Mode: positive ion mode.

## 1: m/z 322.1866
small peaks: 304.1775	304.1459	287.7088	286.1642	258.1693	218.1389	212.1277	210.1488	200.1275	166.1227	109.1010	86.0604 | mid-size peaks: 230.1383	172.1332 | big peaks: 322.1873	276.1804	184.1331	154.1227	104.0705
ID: C14H28NO7+; most likely C14H27NO7 as [M+H]+. No structure assigned. Class: Carboxylic acids and derivatives. Eluted at 1.1 min.
Structure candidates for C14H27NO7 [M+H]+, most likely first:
- O=C(O)CCCCCCCC(NCC(O)C(O)CO)C(=O)O (in silico) (22%)
- not listed (78%)
Fragment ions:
- m/z 322.1873 C14H28NO7+ precursor
- m/z 286.1642 C14H24NO5+ (2 H2O lost)
- m/z 276.1804 C13H26NO5+ (CH2O2 lost)
- m/z 258.1693 C13H24NO4+ (CH2O2 + H2O lost)
- m/z 230.1383 C11H20NO4+ (C3H8O3 lost)
- m/z 218.1389 C10H20NO4+
- m/z 212.1277 C11H18NO3+
- m/z 210.1488 C12H20NO2+
- m/z 200.1275 C10H18NO3+
- m/z 184.1331 C10H18NO2+
- m/z 172.1332 C9H18NO2+
- m/z 166.1227 C10H16NO+
- m/z 154.1227 C9H16NO+
- m/z 109.1010 C8H13+
- m/z 104.0705 C4H10NO2+

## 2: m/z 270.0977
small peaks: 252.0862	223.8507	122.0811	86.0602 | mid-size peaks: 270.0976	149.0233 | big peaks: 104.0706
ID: C12H16NO6+; most likely C12H15NO6 as [M+H]+. No structure assigned. Class: Benzene and substituted derivatives. Eluted at 0.5 min.
Fragment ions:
- m/z 270.0976 C12H16NO6+ precursor
- m/z 252.0862 C12H14NO5+ (H2O lost)
- m/z 149.0233 C8H5O3+
- m/z 122.0811 C4H12NO3+
- m/z 104.0706 C4H10NO2+
- m/z 86.0602 C4H8NO+

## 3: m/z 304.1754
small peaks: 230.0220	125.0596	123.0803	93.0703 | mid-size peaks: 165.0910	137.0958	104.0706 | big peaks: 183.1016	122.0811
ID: Ion formula C14H26NO6+; adduct and structure open. Eluted at 1.2 min.
Fragment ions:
- m/z 183.1016 C10H15O3+
- m/z 165.0910 C10H13O2+
- m/z 137.0958 C9H13O+
- m/z 125.0596 C7H9O2+
- m/z 123.0803 C8H11O+
- m/z 122.0811 C4H12NO3+
- m/z 104.0706 C4H10NO2+
- m/z 93.0703 C7H9+

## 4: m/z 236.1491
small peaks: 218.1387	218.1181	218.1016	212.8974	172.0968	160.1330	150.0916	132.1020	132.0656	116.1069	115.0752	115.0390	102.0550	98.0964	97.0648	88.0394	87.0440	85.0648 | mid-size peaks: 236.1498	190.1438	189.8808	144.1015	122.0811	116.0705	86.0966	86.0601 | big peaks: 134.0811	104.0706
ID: C10H22NO5+; most likely C10H21NO5 as [M+H]+. No structure assigned. Class: Carboxylic acids and derivatives. Eluted at 0.5 min.
Structure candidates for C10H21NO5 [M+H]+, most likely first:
- CC(C)CC(NCC(O)C(O)CO)C(=O)O (19%)
- CCC(C)C(NCC(O)C(O)CO)C(=O)O (16%)
- not listed (65%)
Fragment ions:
- m/z 236.1498 C10H22NO5+ precursor
- m/z 218.1387 C10H20NO4+ (H2O lost)
- m/z 190.1438 C9H20NO3+ (CH2O2 lost)
- m/z 172.0968 C8H14NO3+ (C2H8O2 lost)
- m/z 144.1015 C7H14NO2+ (C3H8O3 lost)
- m/z 134.0811 C5H12NO3+
- m/z 132.1020 C6H14NO2+
- m/z 132.0656 C5H10NO3+
- m/z 122.0811 C4H12NO3+
- m/z 116.1069 C6H14NO+
- m/z 116.0705 C5H10NO2+
- m/z 115.0752 C6H11O2+
- m/z 104.0706 C4H10NO2+
- m/z 102.0550 C4H8NO2+
- m/z 98.0964 C6H12N+
- m/z 88.0394 C3H6NO2+
- m/z 87.0440 C4H7O2+
- m/z 86.0966 C5H12N+
- m/z 86.0601 C4H8NO+

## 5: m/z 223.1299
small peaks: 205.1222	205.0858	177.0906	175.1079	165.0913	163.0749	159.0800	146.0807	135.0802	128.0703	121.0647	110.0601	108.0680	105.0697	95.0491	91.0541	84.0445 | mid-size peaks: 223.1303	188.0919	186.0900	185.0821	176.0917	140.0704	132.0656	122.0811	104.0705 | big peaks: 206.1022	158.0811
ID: C8H19N2O5+; most likely C8H18N2O5 as [M+H]+. No structure assigned. Eluted at 0.6 min.
Fragment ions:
- m/z 223.1303 C8H19N2O5+ precursor
- m/z 206.1022 C8H16NO5+ (NH3 lost)
- m/z 188.0919 C8H14NO4+ (H2O + NH3 lost)
- m/z 176.0917 C7H14NO4+ (CH5NO lost)
- m/z 175.1079 C7H15N2O3+ (CH4O2 lost)
- m/z 158.0811 C7H12NO3+ (CH7NO2 lost)
- m/z 146.0807 C6H12NO3+ (C2H7NO2 lost)
- m/z 140.0704 C7H10NO2+ (CH9NO3 lost)
- m/z 132.0656 C5H10NO3+ (C3H9NO2 lost)
- m/z 128.0703 C6H10NO2+ (C2H9NO3 lost)
- m/z 122.0811 C4H12NO3+
- m/z 104.0705 C4H10NO2+
- m/z 95.0491 C6H7O+
- m/z 84.0445 C4H6NO+

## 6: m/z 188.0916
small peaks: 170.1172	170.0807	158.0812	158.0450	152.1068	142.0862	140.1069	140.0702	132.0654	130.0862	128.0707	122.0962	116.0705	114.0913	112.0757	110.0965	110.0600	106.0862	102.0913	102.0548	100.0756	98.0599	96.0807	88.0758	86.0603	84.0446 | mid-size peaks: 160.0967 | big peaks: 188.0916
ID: Tentative composition C8H14NO4+. Eluted at 0.4 min.
Fragment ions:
- m/z 188.0916 C8H14NO4+ precursor
- m/z 170.0807 C8H12NO3+ (H2O lost)
- m/z 160.0967 C7H14NO3+ (CO lost)
- m/z 158.0812 C7H12NO3+ (CH2O lost)
- m/z 158.0450 C6H8NO4+ (C2H6 lost)
- m/z 142.0862 C7H12NO2+ (CH2O2 lost)
- m/z 140.0702 C7H10NO2+ (CH4O2 lost)
- m/z 132.0654 C5H10NO3+ (C3H4O lost)
- m/z 130.0862 C6H12NO2+ (C2H2O2 lost)
- m/z 128.0707 C6H10NO2+ (C2H4O2 lost)
- m/z 116.0705 C5H10NO2+ (C3H4O2 lost)
- m/z 114.0913 C6H12NO+ (C2H2O3 lost)
- m/z 112.0757 C6H10NO+ (C2H4O3 lost)
- m/z 110.0965 C7H12N+ (CH2O4 lost)
- m/z 110.0600 C6H8NO+ (C2H6O3 lost)
- m/z 106.0862 C4H12NO2+ (C4H2O2 lost)
- m/z 102.0913 C5H12NO+ (C3H2O3 lost)
- m/z 102.0548 C4H8NO2+ (C4H6O2 lost)
- m/z 100.0756 C5H10NO+ (C3H4O3 lost)
- m/z 98.0599 C5H8NO+ (C3H6O3 lost)
- m/z 96.0807 C6H10N+ (C2H4O4 lost)
- m/z 88.0758 C4H10NO+
- m/z 86.0603 C4H8NO+
- m/z 84.0446 C4H6NO+

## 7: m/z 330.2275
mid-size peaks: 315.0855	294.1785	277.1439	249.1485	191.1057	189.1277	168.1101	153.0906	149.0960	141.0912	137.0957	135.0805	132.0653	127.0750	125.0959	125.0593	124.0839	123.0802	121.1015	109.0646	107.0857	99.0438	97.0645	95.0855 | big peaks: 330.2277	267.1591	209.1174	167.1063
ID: Ion formula C17H32NO5+; adduct and structure open. Eluted at 3.2 min.
Fragment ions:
- m/z 330.2277 C17H32NO5+ precursor
- m/z 267.1591 C15H23O4+ (C2H9NO lost)
- m/z 249.1485 C15H21O3+ (C2H11NO2 lost)
- m/z 167.1063 C10H15O2+
- m/z 153.0906 C9H13O2+
- m/z 149.0960 C10H13O+
- m/z 141.0912 C8H13O2+
- m/z 137.0957 C9H13O+
- m/z 127.0750 C7H11O2+
- m/z 125.0593 C7H9O2+
- m/z 123.0802 C8H11O+
- m/z 109.0646 C7H9O+
- m/z 107.0857 C8H11+
- m/z 99.0438 C5H7O2+
- m/z 97.0645 C6H9O+
- m/z 95.0855 C7H11+

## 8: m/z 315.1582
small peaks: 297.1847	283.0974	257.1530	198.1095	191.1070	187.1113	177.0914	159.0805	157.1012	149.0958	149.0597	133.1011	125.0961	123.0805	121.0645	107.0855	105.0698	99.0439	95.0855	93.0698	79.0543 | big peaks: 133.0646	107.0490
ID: C19H22O4, [M+H]+: Platyphyllonol or an isomer (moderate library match). O=C(CCc1ccc(O)cc1)CC(O)CCc1ccc(O)cc1. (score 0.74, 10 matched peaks). Eluted at 3.2 min.
Fragment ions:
- m/z 191.1070 C12H15O2+
- m/z 159.0805 C11H11O+
- m/z 157.1012 C12H13+
- m/z 149.0597 C9H9O2+
- m/z 133.0646 C9H9O+
- m/z 121.0645 C8H9O+
- m/z 107.0490 C7H7O+
- m/z 105.0698 C8H9+
- m/z 79.0543 C6H7+

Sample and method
Species named by the depositors: Homo sapiens
Instrument: Q Exactive
Preparation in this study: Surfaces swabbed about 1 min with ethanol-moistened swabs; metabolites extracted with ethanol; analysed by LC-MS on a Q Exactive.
Extract: ethanol
Setting: house
Material: surface swab
Data set: Homechem LCMS data
